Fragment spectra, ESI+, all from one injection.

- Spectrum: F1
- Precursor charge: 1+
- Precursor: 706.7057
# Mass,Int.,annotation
706.7057,29.7,C46H92NO3+ precursor
688.6945,100.0,C46H90NO2+ (H2O lost)
670.6868,10.2,C46H88NO+ (2 H2O lost)
292.2998,15.7,C20H38N+
278.2843,3.4,
264.2680,15.7,C18H34N+
Likely formula C46H91NO3 ([M+H]+, ion C46H92NO3+). Likely class: Sphingolipids. tR 9.7 min.

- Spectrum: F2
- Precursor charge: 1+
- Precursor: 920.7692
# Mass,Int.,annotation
920.7666,100.0,C59H102NO6+ precursor
903.7457,5.8,C59H99O6+ (NH3 lost)
860.5977,0.9,
838.6840,2.5,C57H90O4+•
647.5560,7.1,
647.5049,1.6,C43H67O4+
647.4816,0.8,
623.5018,4.5,C41H67O4+
621.4948,1.6,C37H67NO6+•
619.5345,2.4,C42H69NO2+•
605.5610,1.0,
599.5084,12.5,C42H65NO+•
577.5282,2.7,
575.5034,14.9,C37H67O4+
551.4951,1.4,
313.2802,2.6,
287.2412,1.0,
203.1824,0.9,
Composition C59H102NO6+; not identified further. Likely class: Glycerolipids. tR 10.2 min.

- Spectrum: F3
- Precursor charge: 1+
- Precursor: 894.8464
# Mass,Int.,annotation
894.8436,100.0,C56H112NO6+ precursor
877.7090,2.1,
859.6995,3.7,
853.8430,10.0,
829.6570,1.5,
780.7574,3.7,C53H98NO2+
677.6356,1.2,
663.6292,1.3,
649.6082,10.4,
635.5969,6.4,C41H79O4+
621.5830,7.4,C40H77O4+
607.5626,39.6,C39H75O4+
579.5307,19.9,
537.4873,1.9,C34H65O4+
523.4731,2.0,C33H63O4+
509.4518,4.0,
495.4379,1.5,
Composition C56H112NO6+; not identified further. Likely class: Glycerolipids. tR 11.2 min.

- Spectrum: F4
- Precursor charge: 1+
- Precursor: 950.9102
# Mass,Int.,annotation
950.9008,100.0,C60H120NO6+ precursor
879.7387,1.1,
705.6741,4.2,C46H89O4+
691.6559,9.1,C45H87O4+
677.6404,37.1,C44H85O4+
663.6248,10.6,C43H83O4+
649.6116,4.7,C42H81O4+
579.5320,1.5,
565.5176,6.3,C36H69O4+
551.5007,11.5,C35H67O4+
537.4852,4.3,C34H65O4+
523.4684,1.2,
triacylglycerol; TG 57:0; C60H116O6; [M+NH4]+. tR 11.7 min.

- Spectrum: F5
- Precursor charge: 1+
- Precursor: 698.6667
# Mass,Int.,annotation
698.6573,37.2,C43H88NO5+ precursor
681.6335,3.6,
663.6249,100.0,C43H83O4+ (H2O + NH3 lost)
453.4286,4.8,C29H57O3+
425.3976,25.4,C27H53O3+
313.2734,17.7,C19H37O3+
Head-group and chain ions give diacylglycerol: DG 16:0_24:0, C43H84O5, [M+NH4]+. Branching and the place of the chain on the backbone are not determined. tR 9.7 min.

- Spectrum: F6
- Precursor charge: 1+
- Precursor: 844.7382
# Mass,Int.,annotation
844.7307,100.0,C53H98NO6+ precursor
827.7113,6.3,C53H95O6+ (NH3 lost)
809.7115,1.0,
601.5189,3.4,C39H69O4+
599.4935,6.6,C38H65NO4+•
575.5246,1.0,
575.4946,4.2,
573.4841,31.4,
571.4688,6.3,C37H63O4+
559.4710,1.2,
549.4837,6.5,
547.4657,19.4,
545.4504,5.4,
521.4456,1.2,
337.2782,1.4,
311.2580,1.3,C19H35O3+
Formula only (level 4): ion C53H98NO6+; adduct uncertain. tR 10.0 min.

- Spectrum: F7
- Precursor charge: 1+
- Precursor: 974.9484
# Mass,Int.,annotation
974.9423,76.7,C63H124NO5+ precursor
957.9160,15.5,C63H121O5+ (NH3 lost)
687.6242,11.9,
659.5934,7.8,
647.6302,100.0,C43H83O3+
645.6118,4.9,
619.5994,56.8,C41H79O3+
591.5707,5.3,C39H75O3+
Tentative composition C63H124NO5+. tR 12.2 min.

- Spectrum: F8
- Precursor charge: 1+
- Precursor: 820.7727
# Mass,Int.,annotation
577.5195,8.9,C37H69O4+
575.5005,21.7,
563.5004,5.7,C36H67O4+
561.4859,5.5,
549.4850,100.0,C35H65O4+
547.4694,34.3,
535.4702,7.9,C34H63O4+
523.4684,8.4,
521.4548,23.8,C33H61O4+
313.2727,4.2,C19H37O3+
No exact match. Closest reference: TG O-48:2 ([M+NH4]+ 806.7596), shifted by +14.0157 (+CH2). So [M+NH4]+ of C52H98O5. Treat the relationship as a lead only. tR 10.2 min.

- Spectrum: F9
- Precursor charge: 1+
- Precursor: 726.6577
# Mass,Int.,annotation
726.6583,100.0,C44H88NO6+ precursor
724.3207,1.4,
691.6489,4.3,
685.4360,7.2,
579.5359,1.4,
565.5063,1.8,
551.5096,4.0,
537.4831,8.3,
523.4713,7.4,C33H63O4+
509.4554,27.5,C32H61O4+
495.4366,12.1,
481.4225,37.8,C30H57O4+
467.4091,27.6,C29H55O4+
453.3910,16.2,
439.3734,2.8,
426.4077,1.5,
425.3587,2.8,
425.3424,1.5,
triacylglycerol; TG 41:0; C44H84O6; [M+NH4]+. Sum composition; the individual chains are not resolved. tR 9.7 min.

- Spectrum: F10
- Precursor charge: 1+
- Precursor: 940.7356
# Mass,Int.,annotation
940.7368,100.0,C61H98NO6+ precursor
923.6517,1.7,
880.7097,0.9,
880.6459,1.6,
880.5663,1.6,
880.4114,1.6,
863.5726,2.7,
858.6588,1.6,C55H88NO6+ (C6H10 lost)
746.6686,3.3,C47H88NO5+
746.6328,19.1,C46H84NO6+
695.4896,2.3,
595.4711,26.1,C39H63O4+
560.0450,0.9,
560.0183,2.2,
559.5174,0.9,
311.2421,3.9,
217.0155,4.7,
173.1297,1.0,
Composition C61H98NO6+; not identified further. Likely class: Glycerolipids. tR 9.8 min.

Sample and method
Sample origin: Mus musculus
Run details: genotype: db/db diabetic; material: Retina; method: positive ion mode; health: diabetic
Title: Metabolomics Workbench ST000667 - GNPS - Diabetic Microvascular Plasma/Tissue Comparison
